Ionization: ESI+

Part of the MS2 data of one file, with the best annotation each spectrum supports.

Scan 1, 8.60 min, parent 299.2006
55.055   32 (C4H7+);
83.087   51 (C6H11+);
96.861   33;
97.066   20 (C6H9O+);
105.071   11 (C8H9+);
107.087   33 (C8H11+);
113.097   21 (C7H13O+);
139.112   11 (C9H15O+);
145.102   20 (C11H13+);
157.102   12 (C12H13+);
159.081   16 (C11H11O+);
257.191   19 (C18H25O+ (loss of C2H2O));
278.197   47;
299.202   100 (precursor)
-> Composition C20H27O2+; not identified further. Estimated probability 0.94.

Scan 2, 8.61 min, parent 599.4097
55.055   53 (C4H7+);
83.087   70 (C6H11+);
93.071   59 (C7H9+);
95.086   57 (C7H11+);
97.066   45 (C6H9O+);
105.071   61 (C8H9+);
107.086   100 (C8H11+);
119.086   56 (C9H11+);
121.102   62 (C9H13+);
145.102   55 (C11H13+);
157.102   64 (C12H13+);
167.107   85 (C10H15O2+);
233.155   54 (C15H21O2+);
599.413   76 (precursor)
-> Composition C40H55O4+; not identified further. Likely class: Prenol lipids. Estimated probability 0.91.

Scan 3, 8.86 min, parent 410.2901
67.055   54 (C5H7+);
81.071   100 (C6H9+);
93.071   18 (C7H9+);
95.086   80 (C7H11+);
96.858   20;
96.865   18;
107.086   12 (C8H11+);
109.102   59 (C8H13+);
123.118   27 (C9H15+);
135.117   15 (C10H15+);
137.133   17 (C10H17+);
243.212   15 (C18H27+);
393.264   56 (C23H37O5+ (loss of NH3));
410.291   70 (precursor)
-> Composition C23H40NO5+; not identified further. Estimated probability 0.92.

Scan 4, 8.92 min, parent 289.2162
55.055   17 (C4H7+);
59.050   58 (C3H7O+);
85.066   100 (C5H9O+);
95.087   20 (C7H11+);
96.862   50;
99.082   18 (C6H11O+);
125.097   20 (C8H13O+);
127.039   56;
157.102   21 (C12H13+);
173.133   42 (C13H17+);
183.118   30;
191.180   27 (C14H23+ (loss of C5H6O2));
257.191   18 (C18H25O+ (loss of CH4O));
289.217   97 (precursor)
-> Composition C19H29O2+; not identified further. Estimated probability 1.00.

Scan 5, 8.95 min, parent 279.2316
67.055   83 (C5H7+);
69.071   9 (C5H9+);
79.055   6 (C6H7+);
81.071   100 (C6H9+);
83.087   6 (C6H11+);
93.071   6 (C7H9+);
95.086   83 (C7H11+);
96.863   16;
107.086   6 (C8H11+);
109.102   61 (C8H13+);
121.102   6 (C9H13+);
123.117   38 (C9H15+);
137.133   12 (C10H17+);
279.233   49 (precursor)
-> Composition C18H31O2+; not identified further. Likely class: Fatty Acyls. Estimated probability 1.00.
